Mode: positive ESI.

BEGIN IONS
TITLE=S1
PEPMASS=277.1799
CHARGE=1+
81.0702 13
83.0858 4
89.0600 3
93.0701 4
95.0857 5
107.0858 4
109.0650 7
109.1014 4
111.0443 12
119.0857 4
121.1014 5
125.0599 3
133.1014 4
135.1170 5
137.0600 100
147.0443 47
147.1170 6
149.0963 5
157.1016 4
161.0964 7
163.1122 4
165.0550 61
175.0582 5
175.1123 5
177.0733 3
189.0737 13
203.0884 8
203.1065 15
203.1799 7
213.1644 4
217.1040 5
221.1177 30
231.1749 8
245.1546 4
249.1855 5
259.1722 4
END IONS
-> Ion formula C17H25O3+; adduct and structure open. RT 601 s.
Fragment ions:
249.1855: C16H25O2+ (CO lost)
231.1749: C16H23O+ (CH2O2 lost)
221.1177: C13H17O3+ (C4H8 lost)
203.1799: C15H23+ (C2H2O3 lost)
203.1065: C13H15O2+ (C4H10O lost)
175.1123: C12H15O+
165.0550: C9H9O3+
161.0964: C11H13O+
149.0963: C10H13O+
147.1170: C11H15+
147.0443: C9H7O2+
137.0600: C8H9O2+
135.1170: C10H15+
133.1014: C10H13+
121.1014: C9H13+
119.0857: C9H11+
111.0443: C6H7O2+
109.0650: C7H9O+
107.0858: C8H11+
95.0857: C7H11+
93.0701: C7H9+
83.0858: C6H11+
81.0702: C6H9+

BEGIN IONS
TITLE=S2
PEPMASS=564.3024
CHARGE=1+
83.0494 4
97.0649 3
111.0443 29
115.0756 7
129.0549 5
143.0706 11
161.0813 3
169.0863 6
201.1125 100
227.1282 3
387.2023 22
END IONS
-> Likely formula C26H42O12 ([M+NH4]+, ion C26H46NO12+). Likely class: Carboxylic acids and derivatives. RT 601 s.
Fragment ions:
387.2023: C19H31O8+
201.1125: C10H17O4+
169.0863: C9H13O3+
143.0706: C7H11O3+
129.0549: C6H9O3+
115.0756: C6H11O2+
111.0443: C6H7O2+

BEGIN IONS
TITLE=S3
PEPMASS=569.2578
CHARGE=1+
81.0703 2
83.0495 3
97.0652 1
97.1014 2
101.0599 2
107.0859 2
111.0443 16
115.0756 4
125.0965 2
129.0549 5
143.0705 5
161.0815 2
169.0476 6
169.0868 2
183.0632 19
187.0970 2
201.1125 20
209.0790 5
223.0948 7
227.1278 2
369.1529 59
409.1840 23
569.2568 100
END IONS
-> Likely formula C26H42O12 ([M+Na]+, ion C26H42NaO12+). Likely class: Carboxylic acids and derivatives. RT 601 s.
Fragment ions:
569.2568: C26H42NaO12+ precursor
409.1840: C19H30NaO8+
369.1529: C16H26NaO8+
227.1278: C12H19O4+
223.0948: C10H16NaO4+
209.0790: C9H14NaO4+
201.1125: C10H17O4+
183.0632: C7H12NaO4+
169.0476: C6H10NaO4+
143.0705: C7H11O3+
129.0549: C6H9O3+
115.0756: C6H11O2+
111.0443: C6H7O2+
83.0495: C5H7O+

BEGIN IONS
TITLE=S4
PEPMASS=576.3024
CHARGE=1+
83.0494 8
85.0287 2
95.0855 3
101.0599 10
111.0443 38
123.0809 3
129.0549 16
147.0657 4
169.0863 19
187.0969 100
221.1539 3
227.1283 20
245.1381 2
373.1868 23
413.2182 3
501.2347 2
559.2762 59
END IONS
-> Likely formula C27H42O12 ([M+NH4]+, ion C27H46NO12+). RT 602 s.
Fragment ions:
559.2762: C27H43O12+ (NH3 lost)
373.1868: C18H29O8+
227.1283: C12H19O4+
187.0969: C9H15O4+
169.0863: C9H13O3+
147.0657: C6H11O4+
129.0549: C6H9O3+
111.0443: C6H7O2+
101.0599: C5H9O2+
83.0494: C5H7O+

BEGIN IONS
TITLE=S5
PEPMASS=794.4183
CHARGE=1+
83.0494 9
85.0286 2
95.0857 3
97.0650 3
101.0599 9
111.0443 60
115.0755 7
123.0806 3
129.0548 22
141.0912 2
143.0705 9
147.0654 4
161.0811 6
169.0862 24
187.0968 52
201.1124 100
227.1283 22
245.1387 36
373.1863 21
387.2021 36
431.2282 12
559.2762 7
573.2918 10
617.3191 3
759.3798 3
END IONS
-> Likely formula C37H60O17 ([M+NH4]+, ion C37H64NO17+). RT 604 s.
Fragment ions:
573.2918: C28H45O12+
559.2762: C27H43O12+
431.2282: C21H35O9+
387.2021: C19H31O8+
373.1863: C18H29O8+
245.1387: C12H21O5+
227.1283: C12H19O4+
201.1124: C10H17O4+
187.0968: C9H15O4+
169.0862: C9H13O3+
161.0811: C7H13O4+
143.0705: C7H11O3+
129.0548: C6H9O3+
115.0755: C6H11O2+
111.0443: C6H7O2+
101.0599: C5H9O2+
83.0494: C5H7O+

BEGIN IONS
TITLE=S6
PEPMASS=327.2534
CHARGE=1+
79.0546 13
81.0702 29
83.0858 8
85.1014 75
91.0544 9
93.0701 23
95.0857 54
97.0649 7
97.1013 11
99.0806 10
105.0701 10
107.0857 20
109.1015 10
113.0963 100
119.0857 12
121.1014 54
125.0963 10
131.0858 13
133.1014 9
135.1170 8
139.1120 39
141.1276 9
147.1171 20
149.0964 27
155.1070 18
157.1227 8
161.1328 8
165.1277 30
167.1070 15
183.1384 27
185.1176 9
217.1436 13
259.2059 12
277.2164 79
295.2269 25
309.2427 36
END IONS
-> Likely formula C19H34O4 ([M+H]+, ion C19H35O4+). Likely class: Fatty Acyls. RT 605 s.
Fragment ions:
309.2427: C19H33O3+ (H2O lost)
295.2269: C18H31O3+ (CH4O lost)
277.2164: C18H29O2+ (CH6O2 lost)
259.2059: C18H27O+ (CH8O3 lost)
217.1436: C11H21O4+
185.1176: C10H17O3+
183.1384: C11H19O2+
167.1070: C10H15O2+
165.1277: C11H17O+
161.1328: C12H17+
157.1227: C9H17O2+
155.1070: C9H15O2+
149.0964: C10H13O+
147.1171: C11H15+
141.1276: C9H17O+
139.1120: C9H15O+
135.1170: C10H15+
133.1014: C10H13+
131.0858: C10H11+
125.0963: C8H13O+
121.1014: C9H13+
119.0857: C9H11+
113.0963: C7H13O+
109.1015: C8H13+
107.0857: C8H11+
105.0701: C8H9+
99.0806: C6H11O+
97.1013: C7H13+
97.0649: C6H9O+
95.0857: C7H11+
93.0701: C7H9+
91.0544: C7H7+
85.1014: C6H13+
83.0858: C6H11+
81.0702: C6H9+
79.0546: C6H7+

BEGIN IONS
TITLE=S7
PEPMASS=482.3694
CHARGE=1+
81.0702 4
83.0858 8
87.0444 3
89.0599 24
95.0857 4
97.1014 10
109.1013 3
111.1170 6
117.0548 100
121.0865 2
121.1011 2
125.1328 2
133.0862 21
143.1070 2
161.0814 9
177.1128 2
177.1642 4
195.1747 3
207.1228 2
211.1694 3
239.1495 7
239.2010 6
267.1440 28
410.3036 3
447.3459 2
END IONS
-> Likely formula C24H48O8 ([M+NH4]+, ion C24H52NO8+). RT 607 s.
Fragment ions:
267.1440: C11H23O7+
239.2010: C15H27O2+
239.1495: C10H23O6+
161.0814: C7H13O4+
133.0862: C6H13O3+
117.0548: C5H9O3+
111.1170: C8H15+
97.1014: C7H13+
95.0857: C7H11+
89.0599: C4H9O2+
83.0858: C6H11+

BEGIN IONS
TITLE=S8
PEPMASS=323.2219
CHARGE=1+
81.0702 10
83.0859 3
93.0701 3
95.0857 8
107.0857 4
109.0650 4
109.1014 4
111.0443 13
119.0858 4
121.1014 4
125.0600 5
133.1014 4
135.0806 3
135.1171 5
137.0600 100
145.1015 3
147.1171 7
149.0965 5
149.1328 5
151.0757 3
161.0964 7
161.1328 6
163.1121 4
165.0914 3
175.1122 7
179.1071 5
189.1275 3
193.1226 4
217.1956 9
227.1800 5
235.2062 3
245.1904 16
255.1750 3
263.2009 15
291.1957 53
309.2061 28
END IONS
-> Ion formula C19H31O4+; adduct and structure open. RT 616 s.
Fragment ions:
309.2061: C18H29O4+ (CH2 lost)
291.1957: C18H27O3+ (CH4O lost)
263.2009: C17H27O2+ (C2H4O2 lost)
245.1904: C17H25O+ (C2H6O3 lost)
227.1800: C17H23+ (C2H8O4 lost)
217.1956: C16H25+
179.1071: C11H15O2+
175.1122: C12H15O+
163.1121: C11H15O+
161.1328: C12H17+
161.0964: C11H13O+
149.1328: C11H17+
149.0965: C10H13O+
147.1171: C11H15+
137.0600: C8H9O2+
135.1171: C10H15+
125.0600: C7H9O2+
111.0443: C6H7O2+
109.0650: C7H9O+
107.0857: C8H11+
95.0857: C7H11+
81.0702: C6H9+

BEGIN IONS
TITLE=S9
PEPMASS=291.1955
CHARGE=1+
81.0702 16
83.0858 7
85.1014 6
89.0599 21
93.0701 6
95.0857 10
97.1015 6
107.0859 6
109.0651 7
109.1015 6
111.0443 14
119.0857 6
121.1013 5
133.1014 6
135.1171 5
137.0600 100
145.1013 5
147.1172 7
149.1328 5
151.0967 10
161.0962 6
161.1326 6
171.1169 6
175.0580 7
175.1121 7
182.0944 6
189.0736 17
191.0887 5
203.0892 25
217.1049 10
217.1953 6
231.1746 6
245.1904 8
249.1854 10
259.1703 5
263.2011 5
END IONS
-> Best ion formula, uncertain: C18H27O3+. Possibly an in-source product of S8. RT 616 s.
Fragment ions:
263.2011: C17H27O2+ (CO lost)
259.1703: C17H23O2+ (CH4O lost)
249.1854: C16H25O2+ (C2H2O lost)
245.1904: C17H25O+ (CH2O2 lost)
231.1746: C16H23O+ (C2H4O2 lost)
217.1953: C16H25+ (C2H2O3 lost)
175.1121: C12H15O+
171.1169: C13H15+
161.1326: C12H17+
161.0962: C11H13O+
149.1328: C11H17+
147.1172: C11H15+
145.1013: C11H13+
137.0600: C8H9O2+
135.1171: C10H15+
133.1014: C10H13+
121.1013: C9H13+
119.0857: C9H11+
111.0443: C6H7O2+
109.1015: C8H13+
109.0651: C7H9O+
107.0859: C8H11+
97.1015: C7H13+
95.0857: C7H11+
93.0701: C7H9+
85.1014: C6H13+
83.0858: C6H11+
81.0702: C6H9+

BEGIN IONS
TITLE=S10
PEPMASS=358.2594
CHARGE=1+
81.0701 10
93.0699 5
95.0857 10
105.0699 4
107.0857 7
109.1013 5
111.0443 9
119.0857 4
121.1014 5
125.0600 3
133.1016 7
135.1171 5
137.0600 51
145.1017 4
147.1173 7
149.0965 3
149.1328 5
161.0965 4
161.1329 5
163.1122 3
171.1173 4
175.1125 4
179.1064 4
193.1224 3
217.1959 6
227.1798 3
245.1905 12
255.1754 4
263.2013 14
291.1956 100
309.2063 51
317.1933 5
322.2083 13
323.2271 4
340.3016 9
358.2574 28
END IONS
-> Likely formula C19H32O5 ([M+NH4]+, ion C19H36NO5+). RT 616 s.
Fragment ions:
358.2574: C19H36NO5+ precursor
309.2063: C18H29O4+ (CH7NO lost)
291.1956: C18H27O3+ (CH9NO2 lost)
263.2013: C17H27O2+ (C2H9NO3 lost)
245.1905: C17H25O+
217.1959: C16H25+
161.1329: C12H17+
161.0965: C11H13O+
149.1328: C11H17+
147.1173: C11H15+
137.0600: C8H9O2+
135.1171: C10H15+
133.1016: C10H13+
121.1014: C9H13+
111.0443: C6H7O2+
109.1013: C8H13+
107.0857: C8H11+
95.0857: C7H11+
93.0699: C7H9+
81.0701: C6H9+

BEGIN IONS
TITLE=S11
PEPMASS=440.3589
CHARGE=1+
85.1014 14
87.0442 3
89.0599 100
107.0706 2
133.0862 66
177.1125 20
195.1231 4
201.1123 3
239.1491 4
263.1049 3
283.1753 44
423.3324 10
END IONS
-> Likely formula C22H46O7 ([M+NH4]+, ion C22H50NO7+). Likely class: Organooxygen compounds. RT 619 s.
Possible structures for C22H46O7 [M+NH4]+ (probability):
0.45 CCCCCCCCCCOCCOCCOCCOCCOCCOCCO
0.06 CC(C)CCCCCCCOCCOCCOCCOCCOCCOCCO
0.49 none of these
Fragment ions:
423.3324: C22H47O7+ (NH3 lost)
283.1753: C12H27O7+
239.1491: C10H23O6+
177.1125: C8H17O4+
133.0862: C6H13O3+
89.0599: C4H9O2+
85.1014: C6H13+

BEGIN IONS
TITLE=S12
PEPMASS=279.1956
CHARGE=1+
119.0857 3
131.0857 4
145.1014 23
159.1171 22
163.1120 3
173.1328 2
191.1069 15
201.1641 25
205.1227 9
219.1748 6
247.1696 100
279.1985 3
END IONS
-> Ion formula C17H27O3+; adduct and structure open. RT 620 s.
Fragment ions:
279.1985: C17H27O3+ precursor
247.1696: C16H23O2+ (CH4O lost)
219.1748: C15H23O+ (C2H4O2 lost)
205.1227: C13H17O2+ (C4H10O lost)
201.1641: C15H21+ (C2H6O3 lost)
191.1069: C12H15O2+ (C5H12O lost)
159.1171: C12H15+
145.1014: C11H13+

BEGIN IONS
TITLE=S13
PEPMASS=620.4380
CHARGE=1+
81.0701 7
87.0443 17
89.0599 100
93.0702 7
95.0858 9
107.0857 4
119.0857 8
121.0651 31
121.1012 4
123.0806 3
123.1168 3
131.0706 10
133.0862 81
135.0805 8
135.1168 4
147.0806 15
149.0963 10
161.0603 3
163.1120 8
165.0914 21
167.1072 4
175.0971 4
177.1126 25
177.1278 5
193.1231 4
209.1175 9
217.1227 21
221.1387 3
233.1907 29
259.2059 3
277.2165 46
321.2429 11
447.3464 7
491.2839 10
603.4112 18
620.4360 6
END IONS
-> Level 3: related to the [M+NH4]+ ion of Nonoxynol-9, CCCCCCCCCc1ccc(OCCOCCOCCOCCOCCOCCOCCOCCOCCO)cc1, with -CH2 (-14.0157 Da). (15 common, 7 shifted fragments) Ion C32H62NO10+, neutral C32H58O10. The link is tentative. RT 623 s.
Fragment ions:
620.4360: C32H62NO10+ precursor
603.4112: C32H59O10+ (NH3 lost)
321.2429: C20H33O3+
277.2165: C18H29O2+
259.2059: C18H27O+
233.1907: C16H25O+
221.1387: C10H21O5+
209.1175: C12H17O3+
193.1231: C12H17O2+
177.1126: C8H17O4+
175.0971: C8H15O4+
165.0914: C10H13O2+
163.1120: C11H15O+
149.0963: C10H13O+
147.0806: C10H11O+
135.0805: C9H11O+
133.0862: C6H13O3+
131.0706: C6H11O3+
121.0651: C8H9O+
119.0857: C9H11+
93.0702: C7H9+
89.0599: C4H9O2+
87.0443: C4H7O2+

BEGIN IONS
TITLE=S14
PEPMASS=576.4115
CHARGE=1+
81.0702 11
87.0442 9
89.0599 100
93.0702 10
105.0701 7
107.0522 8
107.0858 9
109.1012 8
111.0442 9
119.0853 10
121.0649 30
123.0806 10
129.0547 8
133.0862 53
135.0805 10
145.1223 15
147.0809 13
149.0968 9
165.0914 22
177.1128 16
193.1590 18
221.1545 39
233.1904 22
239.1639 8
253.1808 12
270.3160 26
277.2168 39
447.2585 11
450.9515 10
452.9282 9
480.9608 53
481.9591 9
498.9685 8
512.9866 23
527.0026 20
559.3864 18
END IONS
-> Ion formula C30H58NO9+; adduct and structure open. RT 624 s.
Fragment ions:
559.3864: C30H55O9+ (NH3 lost)
447.2585: C22H39O9+
277.2168: C18H29O2+
270.3160: C18H40N+
253.1808: C15H25O3+
239.1639: C14H23O3+
233.1904: C16H25O+
221.1545: C14H21O2+
193.1590: C13H21O+
177.1128: C8H17O4+
165.0914: C10H13O2+
149.0968: C10H13O+
147.0809: C10H11O+
145.1223: C8H17O2+
135.0805: C9H11O+
133.0862: C6H13O3+
129.0547: C6H9O3+
123.0806: C8H11O+
121.0649: C8H9O+
119.0853: C9H11+
111.0442: C6H7O2+
109.1012: C8H13+
107.0858: C8H11+
105.0701: C8H9+
93.0702: C7H9+
89.0599: C4H9O2+
87.0442: C4H7O2+
81.0702: C6H9+

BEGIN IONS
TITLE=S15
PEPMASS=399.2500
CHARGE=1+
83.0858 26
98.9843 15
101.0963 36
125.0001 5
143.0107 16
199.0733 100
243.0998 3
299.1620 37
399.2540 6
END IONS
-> [M+H]+ of Tri(butoxyethyl)phosphate (C18H39O7P); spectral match. O=P(OCCOCCCC)(OCCOCCCC)OCCOCCCC Stereochemistry is not determined. Compound class: Organic acids and derivatives > Organic phosphoric acids and derivatives. RT 626 s.
Fragment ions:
399.2540: C18H40O7P+ precursor
299.1620: C12H28O6P+
243.0998: C8H20O6P+
199.0733: C6H16O5P+
143.0107: C2H8O5P+
125.0001: C2H6O4P+
101.0963: C6H13O+
98.9843: H4O4P+
83.0858: C6H11+

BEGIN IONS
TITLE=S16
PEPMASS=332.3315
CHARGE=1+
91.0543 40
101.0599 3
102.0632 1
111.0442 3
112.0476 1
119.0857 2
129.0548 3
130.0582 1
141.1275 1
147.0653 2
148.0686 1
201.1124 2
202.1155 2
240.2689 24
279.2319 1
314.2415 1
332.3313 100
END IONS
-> [M]+ of C23H42N: Benzyl-dimethyl-tetradecylammonium, CCCCCCCCCCCCCC[N+](C)(C)Cc1ccccc1, or an isomer much like it. Likely class: Benzene and substituted derivatives. RT 627 s.
Possible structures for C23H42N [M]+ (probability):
0.96 Benzyl-dimethyl-tetradecylammonium, CCCCCCCCCCCCCC[N+](C)(C)Cc1ccccc1
0.04 none of these
Fragment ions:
332.3313: C23H42N+ precursor
240.2689: C16H34N+ (C7H8 lost)
119.0857: C9H11+
91.0543: C7H7+

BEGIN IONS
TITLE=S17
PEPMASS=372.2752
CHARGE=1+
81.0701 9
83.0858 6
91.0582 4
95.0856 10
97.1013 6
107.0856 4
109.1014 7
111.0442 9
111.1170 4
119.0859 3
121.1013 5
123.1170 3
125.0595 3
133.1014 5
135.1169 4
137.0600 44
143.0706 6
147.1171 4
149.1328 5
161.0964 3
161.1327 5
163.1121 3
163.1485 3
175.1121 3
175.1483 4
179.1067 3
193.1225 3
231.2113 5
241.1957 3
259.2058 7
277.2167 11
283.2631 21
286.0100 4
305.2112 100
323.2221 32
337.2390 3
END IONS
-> Ion formula C20H38NO5+; adduct and structure open. RT 629 s.
Fragment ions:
323.2221: C19H31O4+ (CH7NO lost)
305.2112: C19H29O3+ (CH9NO2 lost)
283.2631: C18H35O2+ (C2H3NO3 lost)
277.2167: C18H29O2+ (C2H9NO3 lost)
259.2058: C18H27O+
231.2113: C17H27+
161.1327: C12H17+
149.1328: C11H17+
147.1171: C11H15+
143.0706: C7H11O3+
137.0600: C8H9O2+
135.1169: C10H15+
133.1014: C10H13+
121.1013: C9H13+
111.0442: C6H7O2+
109.1014: C8H13+
97.1013: C7H13+
95.0856: C7H11+
83.0858: C6H11+
81.0701: C6H9+

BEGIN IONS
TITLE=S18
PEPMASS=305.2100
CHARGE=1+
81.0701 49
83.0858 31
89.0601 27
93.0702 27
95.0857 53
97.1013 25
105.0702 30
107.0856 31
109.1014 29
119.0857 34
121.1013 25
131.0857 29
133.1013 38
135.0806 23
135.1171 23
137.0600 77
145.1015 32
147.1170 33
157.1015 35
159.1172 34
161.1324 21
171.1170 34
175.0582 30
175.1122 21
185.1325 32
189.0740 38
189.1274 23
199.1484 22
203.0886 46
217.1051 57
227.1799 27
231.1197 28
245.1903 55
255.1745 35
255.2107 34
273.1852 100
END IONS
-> Ion formula C19H29O3+; adduct and structure open. RT 629 s.
Fragment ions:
273.1852: C18H25O2+ (CH4O lost)
255.1745: C18H23O+ (CH6O2 lost)
245.1903: C17H25O+ (C2H4O2 lost)
227.1799: C17H23+ (C2H6O3 lost)
199.1484: C15H19+
189.1274: C13H17O+
185.1325: C14H17+
175.1122: C12H15O+
171.1170: C13H15+
161.1324: C12H17+
159.1172: C12H15+
157.1015: C12H13+
147.1170: C11H15+
145.1015: C11H13+
137.0600: C8H9O2+
135.1171: C10H15+
135.0806: C9H11O+
133.1013: C10H13+
131.0857: C10H11+
121.1013: C9H13+
119.0857: C9H11+
109.1014: C8H13+
107.0856: C8H11+
105.0702: C8H9+
97.1013: C7H13+
95.0857: C7H11+
93.0702: C7H9+
83.0858: C6H11+
81.0701: C6H9+

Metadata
Source given for the study: environmental samples
MS platform: Q Exactive
Sample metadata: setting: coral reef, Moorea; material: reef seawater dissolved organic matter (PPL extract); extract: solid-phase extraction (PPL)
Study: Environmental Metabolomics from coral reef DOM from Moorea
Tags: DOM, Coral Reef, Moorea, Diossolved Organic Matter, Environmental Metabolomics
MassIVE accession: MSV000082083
